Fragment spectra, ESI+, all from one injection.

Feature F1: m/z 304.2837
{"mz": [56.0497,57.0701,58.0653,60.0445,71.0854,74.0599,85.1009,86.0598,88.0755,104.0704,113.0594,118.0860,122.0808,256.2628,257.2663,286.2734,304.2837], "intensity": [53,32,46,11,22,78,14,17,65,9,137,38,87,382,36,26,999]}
Ion formula C17H38NO3+; adduct and structure open. Class: Organonitrogen compounds. Estimated probability 0.99. Retention 341 s.
Annotated peaks: 56.0497 C3H6N+; 57.0701 C4H9+; 58.0653 C3H8N+; 71.0854 C5H11+; 74.0599 C3H8NO+; 86.0598 C4H8NO+; 88.0755 C4H10NO+; 113.0594 C6H9O2+; 118.0860 C5H12NO2+; 122.0808 C4H12NO3+; 256.2628 C16H34NO+ (loss of CH4O2); 286.2734 C17H36NO2+ (loss of H2O); 304.2837 C17H38NO3+ precursor

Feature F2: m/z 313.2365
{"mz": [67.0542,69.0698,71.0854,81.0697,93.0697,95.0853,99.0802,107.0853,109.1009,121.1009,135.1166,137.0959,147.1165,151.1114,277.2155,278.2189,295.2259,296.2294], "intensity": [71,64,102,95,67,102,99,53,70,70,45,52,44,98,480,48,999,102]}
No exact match. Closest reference: FA 18:2;O ([M+H]+ 297.2424), shifted by +15.9949 (+O). Likely C18H32O4, observed as [M+H]+. The formula is firmer than the structure. Retention 343 s.
Annotated peaks: 81.0697 C6H9+; 93.0697 C7H9+; 95.0853 C7H11+; 99.0802 C6H11O+; 107.0853 C8H11+; 109.1009 C8H13+; 135.1166 C10H15+; 137.0959 C9H13O+; 147.1165 C11H15+; 151.1114 C10H15O+; 277.2155 C18H29O2+ (loss of 2 H2O); 295.2259 C18H31O3+ (loss of H2O)

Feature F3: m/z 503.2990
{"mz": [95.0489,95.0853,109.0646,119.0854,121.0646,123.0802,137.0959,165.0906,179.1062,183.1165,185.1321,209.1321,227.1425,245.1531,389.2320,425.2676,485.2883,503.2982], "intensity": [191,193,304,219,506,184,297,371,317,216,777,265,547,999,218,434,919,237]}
Ion formula C29H43O7+; adduct and structure open. Estimated probability 0.99. Retention 344 s.
Annotated peaks: 95.0489 C6H7O+; 95.0853 C7H11+; 109.0646 C7H9O+; 119.0854 C9H11+; 121.0646 C8H9O+; 123.0802 C8H11O+; 137.0959 C9H13O+; 165.0906 C10H13O2+; 179.1062 C11H15O2+; 183.1165 C14H15+; 185.1321 C14H17+; 209.1321 C16H17+; 227.1425 C16H19O+; 245.1531 C16H21O2+; 389.2320 C23H33O5+; 425.2676 C27H37O4+ (loss of C2H6O3); 485.2883 C29H41O6+ (loss of H2O); 503.2982 C29H43O7+ precursor

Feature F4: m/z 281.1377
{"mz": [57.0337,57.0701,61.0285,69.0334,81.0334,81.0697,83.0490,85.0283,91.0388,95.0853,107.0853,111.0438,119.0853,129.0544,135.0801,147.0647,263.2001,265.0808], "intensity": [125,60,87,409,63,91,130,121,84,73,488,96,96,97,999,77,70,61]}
Ion formula C15H21O5+; adduct and structure open. Estimated probability 1.00. Retention 347 s.
Annotated peaks: 57.0337 C3H5O+; 57.0701 C4H9+; 61.0285 C2H5O2+; 69.0334 C4H5O+; 81.0334 C5H5O+; 81.0697 C6H9+; 83.0490 C5H7O+; 85.0283 C4H5O2+; 91.0388 C3H7O3+; 95.0853 C7H11+; 107.0853 C8H11+; 111.0438 C6H7O2+; 119.0853 C9H11+; 129.0544 C6H9O3+; 135.0801 C9H11O+; 147.0647 C6H11O4+
Possible structures for C15H22O6 [M+H-H2O]+ (probability): Cc1ccc(C2OC(CO)C(O)C(C(O)CO)O2)cc1C, p=27%; Cc1ccc(C2OCC(O)C(C(O)C(O)CO)O2)cc1C, p=9%; Cc1ccc(C2OCC(O)C(C(O)C(O)CO)O2)c(C)c1, p=7%; other, p=57%

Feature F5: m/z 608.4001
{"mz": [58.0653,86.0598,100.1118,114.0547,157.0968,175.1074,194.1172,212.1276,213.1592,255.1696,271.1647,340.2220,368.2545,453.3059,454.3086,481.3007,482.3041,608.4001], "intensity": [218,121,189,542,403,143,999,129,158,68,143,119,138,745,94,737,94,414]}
C31H54N5O7+; most likely C31H53N5O7 as [M+H]+. No structure assigned. Class: Peptidomimetics. Estimated probability 1.00. Retention 347 s.
Annotated peaks: 58.0653 C3H8N+; 86.0598 C4H8NO+; 100.1118 C6H14N+; 114.0547 C5H8NO2+; 157.0968 C7H13N2O2+; 175.1074 C7H15N2O3+; 194.1172 C11H16NO2+; 212.1276 C11H18NO3+; 213.1592 C11H21N2O2+; 255.1696 C13H23N2O3+; 271.1647 C13H23N2O4+; 340.2220 C17H30N3O4+; 453.3059 C23H41N4O5+; 481.3007 C24H41N4O6+; 608.4001 C31H54N5O7+ precursor
Possible structures for C31H53N5O7 [M+H]+ (probability): CCC(C)C1NC(=O)C2CCCN2C(=O)C(C(C)CC)OC(=O)CCNC(=O)C(C)N(C)C(=O)C(C(C)CC)N(C)C1=O, p=7%; CCC(C)C1N=C(O)C2CCCN2C(=O)C(CC(C)C)OC(=O)CCN=C(O)C(C)N(C)C(=O)C(C(C)CC)N(C)C1=O, p=6%; other, p=87%

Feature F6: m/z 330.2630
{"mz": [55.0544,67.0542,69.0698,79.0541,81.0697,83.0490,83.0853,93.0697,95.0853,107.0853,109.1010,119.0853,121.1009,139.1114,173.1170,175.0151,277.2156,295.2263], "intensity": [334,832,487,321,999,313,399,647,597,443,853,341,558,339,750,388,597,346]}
Ion formula C18H36NO4+; adduct and structure open. Estimated probability 1.00. Retention 349 s.
Annotated peaks: 55.0544 C4H7+; 67.0542 C5H7+; 69.0698 C5H9+; 79.0541 C6H7+; 81.0697 C6H9+; 83.0490 C5H7O+; 83.0853 C6H11+; 93.0697 C7H9+; 95.0853 C7H11+; 107.0853 C8H11+; 109.1010 C8H13+; 119.0853 C9H11+; 139.1114 C9H15O+; 173.1170 C9H17O3+; 277.2156 C18H29O2+ (loss of 2 H2O + NH3); 295.2263 C18H31O3+ (loss of H2O + NH3)

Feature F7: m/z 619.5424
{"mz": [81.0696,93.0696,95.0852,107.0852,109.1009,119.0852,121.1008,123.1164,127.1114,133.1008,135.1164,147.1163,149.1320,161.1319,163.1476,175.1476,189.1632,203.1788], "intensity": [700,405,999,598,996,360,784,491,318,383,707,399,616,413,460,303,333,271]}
Formula only (level 4): ion C43H71O2+; adduct uncertain. Retention 349 s.
Annotated peaks: 81.0696 C6H9+; 93.0696 C7H9+; 95.0852 C7H11+; 107.0852 C8H11+; 109.1009 C8H13+; 119.0852 C9H11+; 123.1164 C9H15+; 127.1114 C8H15O+; 133.1008 C10H13+; 135.1164 C10H15+; 147.1163 C11H15+; 149.1320 C11H17+; 161.1319 C12H17+; 163.1476 C12H19+; 175.1476 C13H19+; 189.1632 C14H21+; 203.1788 C15H23+

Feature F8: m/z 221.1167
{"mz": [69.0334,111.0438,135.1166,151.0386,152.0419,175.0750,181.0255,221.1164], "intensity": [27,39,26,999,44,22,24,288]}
Ion formula C13H17O3+; adduct and structure open. Estimated probability 0.99. Retention 351 s.
Annotated peaks: 151.0386 C8H7O3+ (loss of C5H10); 221.1164 C13H17O3+ precursor

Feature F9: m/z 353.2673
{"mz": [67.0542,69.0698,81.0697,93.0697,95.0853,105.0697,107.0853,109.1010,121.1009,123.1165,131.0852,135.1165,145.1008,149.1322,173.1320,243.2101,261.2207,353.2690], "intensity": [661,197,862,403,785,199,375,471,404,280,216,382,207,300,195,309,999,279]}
Lipid MG 18:3 (C21H36O4, [M+H]+); chains and positions are not fixed. Estimated probability 0.93. Retention 352 s.
Annotated peaks: 67.0542 C5H7+; 69.0698 C5H9+; 81.0697 C6H9+; 93.0697 C7H9+; 95.0853 C7H11+; 105.0697 C8H9+; 107.0853 C8H11+; 109.1010 C8H13+; 123.1165 C9H15+; 131.0852 C10H11+; 135.1165 C10H15+; 145.1008 C11H13+; 149.1322 C11H17+; 173.1320 C13H17+; 243.2101 C18H27+; 261.2207 C18H29O+ (loss of C3H8O3); 353.2690 C21H37O4+ precursor

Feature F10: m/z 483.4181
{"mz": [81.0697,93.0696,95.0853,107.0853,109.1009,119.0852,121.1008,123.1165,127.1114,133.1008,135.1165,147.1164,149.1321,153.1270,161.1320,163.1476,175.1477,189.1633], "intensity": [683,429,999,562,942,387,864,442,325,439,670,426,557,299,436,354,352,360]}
Level 3: related to the [M+H-2H2O]+ ion of Protopanaxadiol, CC(C)=CCCC(C)(O)C1CCC2(C)C1C(O)CC1C3(C)CCC(O)C(C)(C)C3CCC12C, with +C3H6O (+58.0419 Da). Ion formula C33H55O2+. The formula is firmer than the structure. Retention 362 s.
Annotated peaks: 81.0697 C6H9+; 93.0696 C7H9+; 95.0853 C7H11+; 107.0853 C8H11+; 109.1009 C8H13+; 119.0852 C9H11+; 123.1165 C9H15+; 127.1114 C8H15O+; 133.1008 C10H13+; 135.1165 C10H15+; 147.1164 C11H15+; 149.1321 C11H17+; 153.1270 C10H17O+; 161.1320 C12H17+; 163.1476 C12H19+; 175.1477 C13H19+; 189.1633 C14H21+

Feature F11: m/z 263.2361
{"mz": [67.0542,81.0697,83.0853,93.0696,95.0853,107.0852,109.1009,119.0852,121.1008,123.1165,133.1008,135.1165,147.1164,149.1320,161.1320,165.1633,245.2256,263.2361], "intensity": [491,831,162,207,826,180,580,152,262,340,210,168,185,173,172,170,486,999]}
Ion formula C18H31O+; adduct and structure open. Estimated probability 1.00. Retention 363 s.
Annotated peaks: 67.0542 C5H7+; 81.0697 C6H9+; 83.0853 C6H11+; 93.0696 C7H9+; 95.0853 C7H11+; 107.0852 C8H11+; 109.1009 C8H13+; 119.0852 C9H11+; 123.1165 C9H15+; 133.1008 C10H13+; 135.1165 C10H15+; 147.1164 C11H15+; 149.1320 C11H17+; 161.1320 C12H17+; 165.1633 C12H21+ (loss of C6H10O); 245.2256 C18H29+ (loss of H2O); 263.2361 C18H31O+ precursor

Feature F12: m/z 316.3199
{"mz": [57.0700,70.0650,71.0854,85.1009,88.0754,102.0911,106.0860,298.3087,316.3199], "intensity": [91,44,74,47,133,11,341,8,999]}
Ion formula C19H42NO2+; adduct and structure open. Estimated probability 1.00. Retention 363 s.
Annotated peaks: 57.0700 C4H9+; 71.0854 C5H11+; 85.1009 C6H13+; 316.3199 C19H42NO2+ precursor

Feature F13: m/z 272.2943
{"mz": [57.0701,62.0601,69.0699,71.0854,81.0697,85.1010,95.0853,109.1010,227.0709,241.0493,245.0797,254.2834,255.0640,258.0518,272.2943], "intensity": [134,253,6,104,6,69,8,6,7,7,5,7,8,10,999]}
C17H38NO+; most likely C17H37NO as [M+H]+. No structure assigned. Estimated probability 0.98. Retention 372 s.
Annotated peaks: 57.0701 C4H9+; 62.0601 C2H8NO+; 71.0854 C5H11+; 85.1010 C6H13+; 272.2943 C17H38NO+ precursor
Possible structures for C17H37NO [M+H]+ (probability): CCCCCCCCCCCCCC(C)NCCO (in silico), p=12%; 2-pentadecoxyethanamine, CCCCCCCCCCCCCCCOCCN, p=10%; other, p=78%

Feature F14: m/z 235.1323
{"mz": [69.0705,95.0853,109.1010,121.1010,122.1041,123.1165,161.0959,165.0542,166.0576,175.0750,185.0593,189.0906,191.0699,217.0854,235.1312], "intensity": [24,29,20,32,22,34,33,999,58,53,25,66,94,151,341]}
Ion formula C14H19O3+; adduct and structure open. Estimated probability 0.99. Retention 383 s.
Annotated peaks: 165.0542 C9H9O3+ (loss of C5H10); 175.0750 C11H11O2+ (loss of C3H8O); 189.0906 C12H13O2+ (loss of C2H6O); 191.0699 C11H11O3+ (loss of C3H8); 235.1312 C14H19O3+ precursor

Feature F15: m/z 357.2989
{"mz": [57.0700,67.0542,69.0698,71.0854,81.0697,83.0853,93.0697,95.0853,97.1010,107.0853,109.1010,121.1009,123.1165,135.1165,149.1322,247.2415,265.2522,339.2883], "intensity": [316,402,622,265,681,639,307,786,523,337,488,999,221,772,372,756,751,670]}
Ion formula C21H41O4+; adduct and structure open. Estimated probability 1.00. Retention 385 s.
Annotated peaks: 57.0700 C4H9+; 67.0542 C5H7+; 69.0698 C5H9+; 71.0854 C5H11+; 81.0697 C6H9+; 83.0853 C6H11+; 93.0697 C7H9+; 95.0853 C7H11+; 97.1010 C7H13+; 107.0853 C8H11+; 109.1010 C8H13+; 123.1165 C9H15+; 135.1165 C10H15+; 149.1322 C11H17+; 247.2415 C18H31+; 265.2522 C18H33O+ (loss of C3H8O3); 339.2883 C21H39O3+ (loss of H2O)

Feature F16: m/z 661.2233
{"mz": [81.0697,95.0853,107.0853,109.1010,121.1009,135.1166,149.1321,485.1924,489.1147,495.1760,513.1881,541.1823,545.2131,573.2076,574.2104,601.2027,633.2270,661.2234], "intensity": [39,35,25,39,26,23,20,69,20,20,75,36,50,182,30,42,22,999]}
C34H38O12, [M+Na]+: CC(=O)OC1(C)C(=O)C2=COC3(C=C2C(=C2C(=O)C(C)(OC(C)=O)C(=O)C4=COC5(CCCC(C)O5)CC42)C1=O)CCCC(C)O3 or an isomer (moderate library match). Retention 387 s.
Annotated peaks: 81.0697 C6H9+; 485.1924 C28H30NaO6+; 489.1147 C25H22NaO9+; 495.1760 C29H28NaO6+; 545.2131 C30H34NaO8+; 573.2076 C31H34NaO9+ (loss of C3H4O3); 601.2027 C32H34NaO10+ (loss of C2H4O2); 633.2270 C33H38NaO11+ (loss of CO); 661.2234 C34H38NaO12+ precursor

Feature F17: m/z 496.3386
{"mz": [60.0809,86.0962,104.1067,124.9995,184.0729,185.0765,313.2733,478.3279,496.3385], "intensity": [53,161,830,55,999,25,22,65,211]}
Lipid: LPC 16:0 (C24H50NO7P, [M+H]+). Retention 387 s.
Annotated peaks: 60.0809 C3H10N+; 86.0962 C5H12N+; 104.1067 C5H14NO+; 124.9995 C2H6O4P+; 184.0729 C5H15NO4P+; 478.3279 C24H49NO6P+ (loss of H2O); 496.3385 C24H51NO7P+ precursor

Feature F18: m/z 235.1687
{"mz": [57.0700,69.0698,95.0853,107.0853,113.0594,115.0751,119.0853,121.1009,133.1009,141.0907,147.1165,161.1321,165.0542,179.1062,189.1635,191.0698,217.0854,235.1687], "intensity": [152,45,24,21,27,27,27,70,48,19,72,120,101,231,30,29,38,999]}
Ion formula C15H23O2+; adduct and structure open. Estimated probability 1.00. Retention 389 s.
Annotated peaks: 57.0700 C4H9+; 69.0698 C5H9+; 95.0853 C7H11+; 107.0853 C8H11+; 113.0594 C6H9O2+; 115.0751 C6H11O2+; 119.0853 C9H11+; 133.1009 C10H13+; 141.0907 C8H13O2+ (loss of C7H10); 147.1165 C11H15+ (loss of C4H8O2); 161.1321 C12H17+ (loss of C3H6O2); 179.1062 C11H15O2+ (loss of C4H8); 189.1635 C14H21+ (loss of CH2O2); 235.1687 C15H23O2+ precursor

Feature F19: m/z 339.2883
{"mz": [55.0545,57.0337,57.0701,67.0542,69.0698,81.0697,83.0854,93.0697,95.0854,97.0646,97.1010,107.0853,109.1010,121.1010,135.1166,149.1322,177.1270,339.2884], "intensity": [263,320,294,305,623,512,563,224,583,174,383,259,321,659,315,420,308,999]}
Ion formula C21H39O3+; adduct and structure open. Class: Glycerolipids. Estimated probability 1.00. Retention 392 s.
Annotated peaks: 55.0545 C4H7+; 57.0337 C3H5O+; 57.0701 C4H9+; 67.0542 C5H7+; 69.0698 C5H9+; 81.0697 C6H9+; 83.0854 C6H11+; 93.0697 C7H9+; 95.0854 C7H11+; 97.0646 C6H9O+; 97.1010 C7H13+; 107.0853 C8H11+; 109.1010 C8H13+; 135.1166 C10H15+; 149.1322 C11H17+; 177.1270 C12H17O+; 339.2884 C21H39O3+ precursor

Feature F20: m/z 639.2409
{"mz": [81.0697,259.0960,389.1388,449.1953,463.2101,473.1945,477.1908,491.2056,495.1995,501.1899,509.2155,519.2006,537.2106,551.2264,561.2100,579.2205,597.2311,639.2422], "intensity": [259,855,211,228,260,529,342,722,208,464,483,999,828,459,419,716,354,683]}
C34H38O12, [M+H]+, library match (level 2). SMILES CC(=O)OC1(C)C(=O)C2=COC3(C=C2C(=C2C(=O)C(C)(OC(C)=O)C(=O)C4=COC5(CCCC(C)O5)CC42)C1=O)CCCC(C)O3. Retention 392 s.
Annotated peaks: 81.0697 C6H9+; 259.0960 C15H15O4+; 449.1953 C27H29O6+; 463.2101 C28H31O6+; 473.1945 C29H29O6+; 477.1908 C28H29O7+; 491.2056 C29H31O7+; 495.1995 C28H31O8+; 501.1899 C30H29O7+; 509.2155 C29H33O8+; 519.2006 C30H31O8+; 537.2106 C30H33O9+; 551.2264 C31H35O9+ (loss of C3H4O3); 561.2100 C32H33O9+ (loss of C2H6O3); 579.2205 C32H35O10+ (loss of C2H4O2); 597.2311 C32H37O11+ (loss of C2H2O); 639.2422 C34H39O12+ precursor

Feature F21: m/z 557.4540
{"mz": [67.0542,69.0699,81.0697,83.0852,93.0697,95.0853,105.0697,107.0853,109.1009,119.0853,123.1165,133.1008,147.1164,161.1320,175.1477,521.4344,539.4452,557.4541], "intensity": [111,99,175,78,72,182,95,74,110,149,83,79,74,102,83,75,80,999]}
Ion formula C36H61O4+; adduct and structure open. Class: Fatty Acyls. Estimated probability 1.00. Retention 394 s.
Annotated peaks: 67.0542 C5H7+; 69.0699 C5H9+; 81.0697 C6H9+; 83.0852 C6H11+; 93.0697 C7H9+; 95.0853 C7H11+; 105.0697 C8H9+; 107.0853 C8H11+; 109.1009 C8H13+; 119.0853 C9H11+; 123.1165 C9H15+; 133.1008 C10H13+; 147.1164 C11H15+; 161.1320 C12H17+; 175.1477 C13H19+; 521.4344 C36H57O2+ (loss of 2 H2O); 539.4452 C36H59O3+ (loss of H2O); 557.4541 C36H61O4+ precursor

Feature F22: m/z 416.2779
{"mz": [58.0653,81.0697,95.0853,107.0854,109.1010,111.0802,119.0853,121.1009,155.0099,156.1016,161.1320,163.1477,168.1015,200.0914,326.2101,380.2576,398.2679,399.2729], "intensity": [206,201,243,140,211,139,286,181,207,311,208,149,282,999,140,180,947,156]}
Level 3: related to the [M+H]+ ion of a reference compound, CCC(C)c1c(O)c(C(=O)C2C3C(C)CC(C)CC3C=CC2C2(C)OC2C)c(O)n1C, with -CH2 (-14.0157 Da). That gives C25H37NO4 ([M+H]+). The formula is firmer than the structure. Retention 395 s.
Annotated peaks: 81.0697 C6H9+; 95.0853 C7H11+; 107.0854 C8H11+; 109.1010 C8H13+; 119.0853 C9H11+; 156.1016 C8H14NO2+; 161.1320 C12H17+; 163.1477 C12H19+; 168.1015 C9H14NO2+; 200.0914 C9H14NO4+; 326.2101 C21H28NO2+ (loss of C4H10O2); 380.2576 C25H34NO2+ (loss of 2 H2O); 398.2679 C25H36NO3+ (loss of H2O)

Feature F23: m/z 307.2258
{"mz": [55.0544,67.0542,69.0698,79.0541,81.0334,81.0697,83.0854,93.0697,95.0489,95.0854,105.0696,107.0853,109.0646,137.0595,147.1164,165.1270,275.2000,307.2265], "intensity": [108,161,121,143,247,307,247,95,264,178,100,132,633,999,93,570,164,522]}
Ion formula C19H31O3+; adduct and structure open. Estimated probability 1.00. Retention 397 s.
Annotated peaks: 55.0544 C4H7+; 67.0542 C5H7+; 69.0698 C5H9+; 79.0541 C6H7+; 81.0334 C5H5O+; 81.0697 C6H9+; 83.0854 C6H11+; 93.0697 C7H9+; 95.0489 C6H7O+; 95.0854 C7H11+; 105.0696 C8H9+; 107.0853 C8H11+; 109.0646 C7H9O+; 137.0595 C8H9O2+; 147.1164 C11H15+; 165.1270 C11H17O+; 275.2000 C18H27O2+ (loss of CH4O); 307.2265 C19H31O3+ precursor

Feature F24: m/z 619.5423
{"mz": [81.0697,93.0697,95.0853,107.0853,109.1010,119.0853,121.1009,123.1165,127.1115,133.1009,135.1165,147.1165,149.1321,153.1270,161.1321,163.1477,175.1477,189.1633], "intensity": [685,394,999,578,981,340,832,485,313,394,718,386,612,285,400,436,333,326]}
Formula only (level 4): ion C43H71O2+; adduct uncertain. Retention 407 s.
Annotated peaks: 81.0697 C6H9+; 93.0697 C7H9+; 95.0853 C7H11+; 107.0853 C8H11+; 109.1010 C8H13+; 119.0853 C9H11+; 123.1165 C9H15+; 127.1115 C8H15O+; 133.1009 C10H13+; 135.1165 C10H15+; 147.1165 C11H15+; 149.1321 C11H17+; 153.1270 C10H17O+; 161.1321 C12H17+; 163.1477 C12H19+; 175.1477 C13H19+; 189.1633 C14H21+

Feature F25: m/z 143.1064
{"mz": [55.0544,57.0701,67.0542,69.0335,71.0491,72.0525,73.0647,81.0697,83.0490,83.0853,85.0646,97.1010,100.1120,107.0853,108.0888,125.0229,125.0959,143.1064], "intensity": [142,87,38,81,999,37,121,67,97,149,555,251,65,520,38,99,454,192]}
C8H15O2+; most likely C8H14O2 as [M+H]+. No structure assigned. Estimated probability 0.89. Retention 418 s.
Annotated peaks: 55.0544 C4H7+ (loss of C4H8O2); 57.0701 C4H9+ (loss of C4H6O2); 69.0335 C4H5O+ (loss of C4H10O); 71.0491 C4H7O+ (loss of C4H8O); 73.0647 C4H9O+ (loss of C4H6O); 81.0697 C6H9+ (loss of C2H6O2); 83.0490 C5H7O+ (loss of C3H8O); 83.0853 C6H11+ (loss of C2H4O2); 85.0646 C5H9O+ (loss of C3H6O); 97.1010 C7H13+ (loss of CH2O2); 107.0853 C8H11+ (loss of 2 H2O); 125.0959 C8H13O+ (loss of H2O); 143.1064 C8H15O2+ precursor

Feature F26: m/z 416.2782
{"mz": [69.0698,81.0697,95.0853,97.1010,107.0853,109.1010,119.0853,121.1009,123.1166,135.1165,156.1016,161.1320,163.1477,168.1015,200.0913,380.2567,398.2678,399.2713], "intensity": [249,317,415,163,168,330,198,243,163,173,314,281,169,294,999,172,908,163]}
C25H38NO4+; most likely C25H37NO4 as [M+H]+. No structure assigned. Estimated probability 0.98. Retention 420 s.
Annotated peaks: 69.0698 C5H9+; 81.0697 C6H9+; 95.0853 C7H11+; 97.1010 C7H13+; 107.0853 C8H11+; 109.1010 C8H13+; 119.0853 C9H11+; 123.1166 C9H15+; 135.1165 C10H15+; 156.1016 C8H14NO2+; 161.1320 C12H17+; 163.1477 C12H19+; 168.1015 C9H14NO2+; 200.0913 C9H14NO4+; 380.2567 C25H34NO2+ (loss of 2 H2O); 398.2678 C25H36NO3+ (loss of H2O)
Possible structures for C25H37NO4 [M+H]+ (probability): CC1CC(C)C2C(C=CC(C3(C)OC3C)C2C(=O)C2=C(O)C(C(C)C)N(C)C2=O)C1, p=17%; other, p=83%

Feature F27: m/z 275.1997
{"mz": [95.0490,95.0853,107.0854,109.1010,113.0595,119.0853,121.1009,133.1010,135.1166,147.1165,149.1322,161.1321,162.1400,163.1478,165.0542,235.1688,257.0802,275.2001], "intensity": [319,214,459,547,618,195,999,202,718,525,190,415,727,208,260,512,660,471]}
Ion formula C18H27O2+; adduct and structure open. Estimated probability 0.97. Retention 420 s.
Annotated peaks: 95.0490 C6H7O+; 95.0853 C7H11+; 107.0854 C8H11+; 109.1010 C8H13+; 113.0595 C6H9O2+; 119.0853 C9H11+; 133.1010 C10H13+; 135.1166 C10H15+; 147.1165 C11H15+; 149.1322 C11H17+; 161.1321 C12H17+; 162.1400 C12H18+•; 163.1478 C12H19+; 235.1688 C15H23O2+ (loss of C3H4); 275.2001 C18H27O2+ precursor

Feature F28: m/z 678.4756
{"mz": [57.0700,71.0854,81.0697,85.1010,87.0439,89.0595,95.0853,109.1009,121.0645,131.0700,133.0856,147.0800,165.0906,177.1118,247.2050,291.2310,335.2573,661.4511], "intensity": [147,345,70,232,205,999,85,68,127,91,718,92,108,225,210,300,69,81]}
Ion formula C35H68NO11+; adduct and structure open. Estimated probability 0.99. Retention 424 s.
Annotated peaks: 57.0700 C4H9+; 71.0854 C5H11+; 81.0697 C6H9+; 85.1010 C6H13+; 87.0439 C4H7O2+; 89.0595 C4H9O2+; 95.0853 C7H11+; 109.1009 C8H13+; 121.0645 C8H9O+; 131.0700 C6H11O3+; 133.0856 C6H13O3+; 147.0800 C10H11O+; 165.0906 C10H13O2+; 177.1118 C8H17O4+; 247.2050 C17H27O+; 291.2310 C19H31O2+; 335.2573 C21H35O3+; 661.4511 C35H65O11+ (loss of NH3)

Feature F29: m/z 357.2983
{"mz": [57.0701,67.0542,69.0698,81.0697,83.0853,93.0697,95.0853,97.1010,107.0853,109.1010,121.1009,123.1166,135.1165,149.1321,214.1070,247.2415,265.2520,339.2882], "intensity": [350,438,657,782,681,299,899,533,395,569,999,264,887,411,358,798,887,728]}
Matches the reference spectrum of MG 18:1: C21H40O4, ion [M+H]+. Double-bond position and branching are not determined. Class: monoacylglycerol. Retention 424 s.
Annotated peaks: 57.0701 C4H9+; 67.0542 C5H7+; 69.0698 C5H9+; 81.0697 C6H9+; 83.0853 C6H11+; 93.0697 C7H9+; 95.0853 C7H11+; 97.1010 C7H13+; 107.0853 C8H11+; 109.1010 C8H13+; 123.1166 C9H15+; 135.1165 C10H15+; 149.1321 C11H17+; 247.2415 C18H31+; 265.2520 C18H33O+ (loss of C3H8O3); 339.2882 C21H39O3+ (loss of H2O)

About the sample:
Species: Alternaria
Mass spectrometer: Q Exactive
Preparation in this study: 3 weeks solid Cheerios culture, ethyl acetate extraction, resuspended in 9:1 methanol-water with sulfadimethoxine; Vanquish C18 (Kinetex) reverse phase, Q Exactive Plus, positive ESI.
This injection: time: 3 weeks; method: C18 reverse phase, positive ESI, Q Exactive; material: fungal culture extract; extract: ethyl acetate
Dataset: Chemical and Genetic Fungal Diversity
MassIVE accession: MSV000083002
